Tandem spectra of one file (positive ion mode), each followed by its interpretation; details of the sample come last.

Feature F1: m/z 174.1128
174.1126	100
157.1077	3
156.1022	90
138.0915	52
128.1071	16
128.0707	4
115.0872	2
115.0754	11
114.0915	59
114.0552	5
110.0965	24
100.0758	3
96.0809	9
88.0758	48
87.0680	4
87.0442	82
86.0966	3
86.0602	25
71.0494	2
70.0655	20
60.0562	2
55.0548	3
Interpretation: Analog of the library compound (CC(CO)NCCCC(=O)O); mass difference +12.0000, +C. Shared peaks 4, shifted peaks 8. That gives C8H15NO3 ([M+H]+). The formula is firmer than the structure. Eluted at 0.7 min.
Peak assignments: 174.1126: C8H16NO3+ precursor; 156.1022: C8H14NO2+; 138.0915: C8H12NO+; 114.0915: C6H12NO+; 110.0965: C7H12N+; 88.0758: C4H10NO+; 87.0442: C4H7O2+; 86.0602: C4H8NO+; 70.0655: C4H8N+

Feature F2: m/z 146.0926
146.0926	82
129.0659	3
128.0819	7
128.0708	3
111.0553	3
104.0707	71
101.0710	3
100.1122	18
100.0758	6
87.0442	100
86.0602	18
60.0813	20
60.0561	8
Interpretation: Likely formula C5H11N3O2 ([M+H]+, ion C5H12N3O2+). Class: Carboxylic acids and derivatives. Estimated probability 0.97. Eluted at 0.7 min.
Peak assignments: 146.0926: C5H12N3O2+ precursor; 128.0819: C5H10N3O+; 104.0707: C4H10NO2+; 87.0442: C4H7O2+; 86.0602: C4H8NO+; 60.0813: C3H10N+
Chance of each structure for C5H11N3O2 [M+H]+: 4-guanidinobutanoic acid, NC(N)=NCCCC(=O)O: 0.30; 4-(hydrazinylmethylideneamino)butanoic acid, NN=CNCCCC(=O)O: 0.18; none of these: 0.52

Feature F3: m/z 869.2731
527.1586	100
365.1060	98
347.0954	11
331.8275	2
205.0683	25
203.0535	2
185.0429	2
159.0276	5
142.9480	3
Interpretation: Unknown. Eluted at 0.7 min.

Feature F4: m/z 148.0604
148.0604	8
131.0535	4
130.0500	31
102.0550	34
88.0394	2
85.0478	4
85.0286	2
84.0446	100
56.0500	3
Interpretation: Level 2: glutamic acid | C5H9NO4 | [M+H]+ | NC(CCC(=O)O)C(=O)O Isomers are not excluded. Belongs to Carboxylic acids and derivatives. Eluted at 0.7 min.
Peak assignments: 148.0604: C5H10NO4+ precursor; 130.0500: C5H8NO3+; 102.0550: C4H8NO2+; 85.0286: C4H5O2+; 84.0446: C4H6NO+; 56.0500: C3H6N+

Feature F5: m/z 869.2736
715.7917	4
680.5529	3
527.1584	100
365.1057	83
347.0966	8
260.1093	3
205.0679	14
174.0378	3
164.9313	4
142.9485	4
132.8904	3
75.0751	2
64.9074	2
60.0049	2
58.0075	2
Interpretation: No confident match or formula. Eluted at 0.7 min.

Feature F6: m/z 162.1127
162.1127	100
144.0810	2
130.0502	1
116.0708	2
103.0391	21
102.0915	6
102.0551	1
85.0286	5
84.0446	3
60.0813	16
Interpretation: The ion is C7H16NO3+. Estimated probability 1.00. Eluted at 0.7 min.
Peak assignments: 162.1127: C7H16NO3+ precursor; 116.0708: C5H10NO2+; 103.0391: C4H7O3+; 102.0915: C5H12NO+; 85.0286: C4H5O2+; 84.0446: C4H6NO+; 60.0813: C3H10N+

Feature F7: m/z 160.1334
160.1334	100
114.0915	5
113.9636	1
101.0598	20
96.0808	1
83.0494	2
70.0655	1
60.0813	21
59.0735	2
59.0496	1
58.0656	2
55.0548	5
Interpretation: The ion is C8H18NO2+. Estimated probability 1.00. Eluted at 0.7 min.
Peak assignments: 160.1334: C8H18NO2+ precursor; 114.0915: C6H12NO+; 101.0598: C5H9O2+; 83.0494: C5H7O+; 60.0813: C3H10N+; 59.0496: C3H7O+; 58.0656: C3H8N+; 55.0548: C4H7+

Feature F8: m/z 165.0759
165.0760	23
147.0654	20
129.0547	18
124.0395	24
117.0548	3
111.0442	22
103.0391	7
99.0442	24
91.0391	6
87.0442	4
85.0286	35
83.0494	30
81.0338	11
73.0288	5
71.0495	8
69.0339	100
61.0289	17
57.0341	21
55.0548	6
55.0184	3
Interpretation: The ion is C6H13O5+. Class: Organooxygen compounds. Estimated probability 1.00. Eluted at 0.7 min.
Peak assignments: 165.0760: C6H13O5+ precursor; 147.0654: C6H11O4+; 129.0547: C6H9O3+; 111.0442: C6H7O2+; 103.0391: C4H7O3+; 99.0442: C5H7O2+; 91.0391: C3H7O3+; 87.0442: C4H7O2+; 85.0286: C4H5O2+; 83.0494: C5H7O+; 81.0338: C5H5O+; 73.0288: C3H5O2+; 71.0495: C4H7O+; 69.0339: C4H5O+; 61.0289: C2H5O2+; 57.0341: C3H5O+; 55.0548: C4H7+

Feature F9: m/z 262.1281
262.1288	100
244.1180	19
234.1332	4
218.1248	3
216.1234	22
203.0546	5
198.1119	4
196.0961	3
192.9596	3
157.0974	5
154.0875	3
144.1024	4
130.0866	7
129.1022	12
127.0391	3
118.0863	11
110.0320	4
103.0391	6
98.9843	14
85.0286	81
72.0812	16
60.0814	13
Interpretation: Fragments are those of a acylcarnitine. Mass fits CAR 4:1;O2, C11H19NO6, as [M+H]+. The places of the oxygens and of any double bond are not determined. Eluted at 0.8 min.
Peak assignments: 262.1288: C11H20NO6+ precursor; 244.1180: C11H18NO5+; 234.1332: C10H20NO5+; 216.1234: C10H18NO4+; 203.0546: C8H11O6+; 198.1119: C10H16NO3+; 196.0961: C10H14NO3+; 144.1024: C7H14NO2+; 130.0866: C6H12NO2+; 118.0863: C5H12NO2+; 103.0391: C4H7O3+; 85.0286: C4H5O2+; 72.0812: C4H10N+; 60.0814: C3H10N+

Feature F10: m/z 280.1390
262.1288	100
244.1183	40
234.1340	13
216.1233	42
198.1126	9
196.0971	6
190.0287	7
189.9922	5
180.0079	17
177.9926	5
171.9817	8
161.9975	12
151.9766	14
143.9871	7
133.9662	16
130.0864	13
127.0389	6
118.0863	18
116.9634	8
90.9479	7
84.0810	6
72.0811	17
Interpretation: Likely formula C11H21NO7 ([M+H]+, ion C11H22NO7+). Class: Carboxylic acids and derivatives. Estimated probability 0.94. Eluted at 0.8 min.
Peak assignments: 262.1288: C11H20NO6+; 244.1183: C11H18NO5+; 234.1340: C10H20NO5+; 216.1233: C10H18NO4+; 198.1126: C10H16NO3+; 196.0971: C10H14NO3+; 130.0864: C6H12NO2+; 127.0389: C6H7O3+; 118.0863: C5H12NO2+; 84.0810: C5H10N+; 72.0811: C4H10N+
Chance of each structure for C11H21NO7 [M+H]+: N-(1-Deoxy-1-fructosyl)valine, CC(C)C(NCC1(O)OC(CO)C(O)C1O)C(=O)O: 0.15; CC(C)C(NCC(=O)C(O)C(O)C(O)CO)C(=O)O: 0.08; N-(1-deoxy-fructopyranos-1-yl)-valine betaine, CC(C)C(NCC1(O)OCC(O)C(O)C1O)C(=O)O: 0.07; none of these: 0.70

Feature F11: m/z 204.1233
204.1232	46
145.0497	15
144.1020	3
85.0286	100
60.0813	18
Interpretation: The ion is C9H18NO4+. Class: Carboxylic acids and derivatives. Estimated probability 1.00. Eluted at 0.8 min.
Peak assignments: 204.1232: C9H18NO4+ precursor; 145.0497: C6H9O4+; 85.0286: C4H5O2+; 60.0813: C3H10N+

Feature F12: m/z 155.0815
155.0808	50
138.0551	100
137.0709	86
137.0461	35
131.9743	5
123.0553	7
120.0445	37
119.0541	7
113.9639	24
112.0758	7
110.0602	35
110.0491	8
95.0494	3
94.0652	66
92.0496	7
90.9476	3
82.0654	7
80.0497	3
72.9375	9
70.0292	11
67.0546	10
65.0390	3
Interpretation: Likely formula C7H10N2O2 ([M+H]+, ion C7H11N2O2+). Estimated probability 0.71. Eluted at 0.8 min.
Peak assignments: 155.0808: C7H11N2O2+ precursor; 138.0551: C7H8NO2+; 137.0709: C7H9N2O+; 123.0553: C6H7N2O+; 120.0445: C7H6NO+; 112.0758: C6H10NO+; 110.0602: C6H8NO+; 94.0652: C6H8N+; 92.0496: C6H6N+; 82.0654: C5H8N+; 70.0292: C3H4NO+; 67.0546: C5H7+

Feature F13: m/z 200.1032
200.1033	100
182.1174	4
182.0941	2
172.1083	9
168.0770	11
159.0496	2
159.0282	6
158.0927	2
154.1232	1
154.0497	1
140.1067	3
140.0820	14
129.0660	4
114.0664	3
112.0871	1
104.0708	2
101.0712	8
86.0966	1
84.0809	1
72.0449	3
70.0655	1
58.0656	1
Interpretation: The ion is C8H14N3O3+. Estimated probability 0.95. Eluted at 0.9 min.
Peak assignments: 200.1033: C8H14N3O3+ precursor; 172.1083: C7H14N3O2+; 168.0770: C7H10N3O2+; 158.0927: C6H12N3O2+; 154.0497: C7H8NO3+; 140.0820: C6H10N3O+; 129.0660: C5H9N2O2+; 114.0664: C4H8N3O+; 112.0871: C5H10N3+; 104.0708: C4H10NO2+; 101.0712: C4H9N2O+; 86.0966: C5H12N+; 84.0809: C5H10N+; 72.0449: C3H6NO+; 70.0655: C4H8N+; 58.0656: C3H8N+

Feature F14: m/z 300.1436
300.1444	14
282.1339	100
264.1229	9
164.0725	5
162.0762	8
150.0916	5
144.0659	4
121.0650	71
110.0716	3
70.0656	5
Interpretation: Likely formula C14H21NO6 ([M+H]+, ion C14H22NO6+). Estimated probability 0.98. Eluted at 0.9 min.
Peak assignments: 300.1444: C14H22NO6+ precursor; 282.1339: C14H20NO5+; 264.1229: C14H18NO4+; 162.0762: C6H12NO4+; 150.0916: C9H12NO+; 144.0659: C6H10NO3+; 121.0650: C8H9O+; 70.0656: C4H8N+
Chance of each structure for C14H21NO6 [M+H]+: Oc1ccc(CCNCC2(O)OCC(O)C(O)C2O)cc1 (in silico): 0.06; OCC1OC(O)(CNCCc2ccc(O)cc2)C(O)C1O (in silico): 0.05; none of these: 0.89

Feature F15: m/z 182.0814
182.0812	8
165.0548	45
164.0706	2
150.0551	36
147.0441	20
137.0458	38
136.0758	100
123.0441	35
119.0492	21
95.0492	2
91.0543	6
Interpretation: The ion is C9H12NO3+. Estimated probability 1.00. Eluted at 0.9 min.
Peak assignments: 182.0812: C9H12NO3+ precursor; 165.0548: C9H9O3+; 150.0551: C8H8NO2+; 147.0441: C9H7O2+; 136.0758: C8H10NO+; 123.0441: C7H7O2+; 119.0492: C8H7O+; 91.0543: C7H7+

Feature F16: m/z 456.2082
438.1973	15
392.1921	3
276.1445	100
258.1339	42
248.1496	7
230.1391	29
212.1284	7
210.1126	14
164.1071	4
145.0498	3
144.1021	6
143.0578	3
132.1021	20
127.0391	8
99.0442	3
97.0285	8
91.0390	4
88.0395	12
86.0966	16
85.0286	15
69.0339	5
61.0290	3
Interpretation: The ion is C18H34NO12+. Estimated probability 1.00. Eluted at 0.9 min.
Peak assignments: 438.1973: C18H32NO11+; 276.1445: C12H22NO6+; 258.1339: C12H20NO5+; 248.1496: C11H22NO5+; 230.1391: C11H20NO4+; 212.1284: C11H18NO3+; 210.1126: C11H16NO3+; 144.1021: C7H14NO2+; 132.1021: C6H14NO2+; 127.0391: C6H7O3+; 97.0285: C5H5O2+; 88.0395: C3H6NO2+; 86.0966: C5H12N+; 85.0286: C4H5O2+; 69.0339: C4H5O+

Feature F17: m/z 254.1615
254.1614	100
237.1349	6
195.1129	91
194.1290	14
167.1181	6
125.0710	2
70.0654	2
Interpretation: The ion is C11H20N5O2+. Class: Carboxylic acids and derivatives. Estimated probability 1.00. Eluted at 0.9 min.
Peak assignments: 254.1614: C11H20N5O2+ precursor; 237.1349: C11H17N4O2+; 195.1129: C10H15N2O2+; 194.1290: C10H16N3O+; 167.1181: C9H15N2O+

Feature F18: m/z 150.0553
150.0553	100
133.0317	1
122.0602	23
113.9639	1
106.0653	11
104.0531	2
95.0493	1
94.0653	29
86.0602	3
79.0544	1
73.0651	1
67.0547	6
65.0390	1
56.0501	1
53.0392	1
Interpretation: The ion is C8H8NO2+. Class: Pyridines and derivatives. May be an in-source fragment. Estimated probability 1.00. Eluted at 0.9 min.
Peak assignments: 150.0553: C8H8NO2+ precursor; 122.0602: C7H8NO+; 106.0653: C7H8N+; 94.0653: C6H8N+; 67.0547: C5H7+

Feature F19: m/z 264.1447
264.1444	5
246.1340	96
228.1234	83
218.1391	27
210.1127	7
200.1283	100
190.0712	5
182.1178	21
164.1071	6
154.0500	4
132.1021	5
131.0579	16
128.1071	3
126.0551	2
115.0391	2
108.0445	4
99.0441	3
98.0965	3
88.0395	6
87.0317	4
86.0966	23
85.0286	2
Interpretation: Level 3: related to the [M+H]+ ion of a known compound, CC(C)CC(NC(C=O)C(O)C(O)C(O)CO)C(=O)O, with -CH2O (-30.0106 Da). (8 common, 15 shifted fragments) Likely C11H21NO6, observed as [M+H]+. Treat the relationship as a lead only. Eluted at 0.9 min.
Peak assignments: 264.1444: C11H22NO6+ precursor; 246.1340: C11H20NO5+; 228.1234: C11H18NO4+; 218.1391: C10H20NO4+; 210.1127: C11H16NO3+; 200.1283: C10H18NO3+; 190.0712: C7H12NO5+; 182.1178: C10H16NO2+; 164.1071: C10H14NO+; 132.1021: C6H14NO2+; 128.1071: C7H14NO+; 126.0551: C6H8NO2+; 99.0441: C5H7O2+; 98.0965: C6H12N+; 88.0395: C3H6NO2+; 86.0966: C5H12N+; 85.0286: C4H5O2+

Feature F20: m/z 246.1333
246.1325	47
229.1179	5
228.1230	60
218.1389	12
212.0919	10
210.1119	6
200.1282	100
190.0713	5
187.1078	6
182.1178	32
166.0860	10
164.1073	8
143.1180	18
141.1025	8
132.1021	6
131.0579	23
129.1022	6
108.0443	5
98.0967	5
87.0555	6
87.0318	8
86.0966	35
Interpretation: The ion is C11H20NO5+. Class: Carboxylic acids and derivatives. Estimated probability 1.00. May be an in-source fragment of F19. Eluted at 0.9 min.
Peak assignments: 246.1325: C11H20NO5+ precursor; 228.1230: C11H18NO4+; 218.1389: C10H20NO4+; 212.0919: C10H14NO4+; 210.1119: C11H16NO3+; 200.1282: C10H18NO3+; 190.0713: C7H12NO5+; 182.1178: C10H16NO2+; 166.0860: C9H12NO2+; 164.1073: C10H14NO+; 132.1021: C6H14NO2+; 108.0443: C6H6NO+; 98.0967: C6H12N+; 86.0966: C5H12N+

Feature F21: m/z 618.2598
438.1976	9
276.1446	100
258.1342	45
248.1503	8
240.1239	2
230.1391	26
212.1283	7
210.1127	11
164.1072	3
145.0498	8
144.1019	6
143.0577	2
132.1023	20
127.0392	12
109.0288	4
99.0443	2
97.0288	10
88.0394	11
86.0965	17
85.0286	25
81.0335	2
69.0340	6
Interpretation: Likely formula C24H43NO17 ([M+H]+, ion C24H44NO17+). Estimated probability 0.98. Eluted at 0.9 min.
Peak assignments: 438.1976: C18H32NO11+; 276.1446: C12H22NO6+; 258.1342: C12H20NO5+; 248.1503: C11H22NO5+; 230.1391: C11H20NO4+; 212.1283: C11H18NO3+; 210.1127: C11H16NO3+; 145.0498: C6H9O4+; 144.1019: C7H14NO2+; 132.1023: C6H14NO2+; 127.0392: C6H7O3+; 109.0288: C6H5O2+; 97.0288: C5H5O2+; 88.0394: C3H6NO2+; 86.0965: C5H12N+; 85.0286: C4H5O2+; 69.0340: C4H5O+

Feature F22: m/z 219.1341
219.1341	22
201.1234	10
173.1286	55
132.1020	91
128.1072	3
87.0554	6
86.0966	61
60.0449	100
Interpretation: Neutral formula C9H18N2O4 ([M+H]+); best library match Serylleucine, SMILES CC(C)CC(NC(=O)C(N)CO)C(=O)O. No standard was run, so an isomer is possible. Class: Carboxylic acids and derivatives. Eluted at 0.9 min.
Peak assignments: 219.1341: C9H19N2O4+ precursor; 201.1234: C9H17N2O3+; 173.1286: C8H17N2O2+; 132.1020: C6H14NO2+; 128.1072: C7H14NO+; 87.0554: C3H7N2O+; 86.0966: C5H12N+; 60.0449: C2H6NO+

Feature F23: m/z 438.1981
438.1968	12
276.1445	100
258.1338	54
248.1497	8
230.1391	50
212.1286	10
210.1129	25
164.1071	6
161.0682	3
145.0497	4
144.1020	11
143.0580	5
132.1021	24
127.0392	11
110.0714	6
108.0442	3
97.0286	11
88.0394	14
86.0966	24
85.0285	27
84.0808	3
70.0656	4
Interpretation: The ion is C18H32NO11+. Estimated probability 0.92. Eluted at 0.9 min.
Peak assignments: 438.1968: C18H32NO11+ precursor; 276.1445: C12H22NO6+; 258.1338: C12H20NO5+; 248.1497: C11H22NO5+; 230.1391: C11H20NO4+; 212.1286: C11H18NO3+; 210.1129: C11H16NO3+; 164.1071: C10H14NO+; 144.1020: C7H14NO2+; 132.1021: C6H14NO2+; 127.0392: C6H7O3+; 97.0286: C5H5O2+; 88.0394: C3H6NO2+; 86.0966: C5H12N+; 85.0285: C4H5O2+
Chance of each structure for C18H33NO12 [M+H-H2O]+: CC(C)CC(NCC1(O)OC(CO)C(OC2OC(CO)C(O)C(O)C2O)C1O)C(=O)O: 0.10; CC(C)CC(NCC1(O)OCC(O)C(OC2OC(CO)C(O)C(O)C2O)C1O)C(=O)O: 0.04; none of these: 0.86

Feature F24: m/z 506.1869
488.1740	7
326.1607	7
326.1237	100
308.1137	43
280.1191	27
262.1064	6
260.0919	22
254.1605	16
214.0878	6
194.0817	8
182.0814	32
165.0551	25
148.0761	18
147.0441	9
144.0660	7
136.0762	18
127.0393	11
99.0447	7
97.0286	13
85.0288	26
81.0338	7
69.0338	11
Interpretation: The ion is C21H32NO13+. Estimated probability 1.00. Eluted at 0.9 min.
Peak assignments: 326.1607: C16H24NO6+; 326.1237: C15H20NO7+; 308.1137: C15H18NO6+; 280.1191: C14H18NO5+; 260.0919: C14H14NO4+; 254.1605: C10H24NO6+; 194.0817: C10H12NO3+; 182.0814: C9H12NO3+; 165.0551: C9H9O3+; 148.0761: C9H10NO+; 147.0441: C9H7O2+; 144.0660: C6H10NO3+; 136.0762: C8H10NO+; 127.0393: C6H7O3+; 99.0447: C5H7O2+; 97.0286: C5H5O2+; 85.0288: C4H5O2+; 81.0338: C5H5O+; 69.0338: C4H5O+

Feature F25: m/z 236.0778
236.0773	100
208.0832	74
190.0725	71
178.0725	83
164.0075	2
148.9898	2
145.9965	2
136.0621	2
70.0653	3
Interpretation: The ion is C9H10N5O3+. Estimated probability 0.98. Eluted at 1.0 min.
Peak assignments: 236.0773: C9H10N5O3+ precursor; 208.0832: C8H10N5O2+; 190.0725: C8H8N5O+; 178.0725: C7H8N5O+

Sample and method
Instrument: Q Exactive
Extract: methanol-water 1:1
Method: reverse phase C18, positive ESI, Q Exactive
Material: Burger
Data set: Burger ingredients common human diet
Accession: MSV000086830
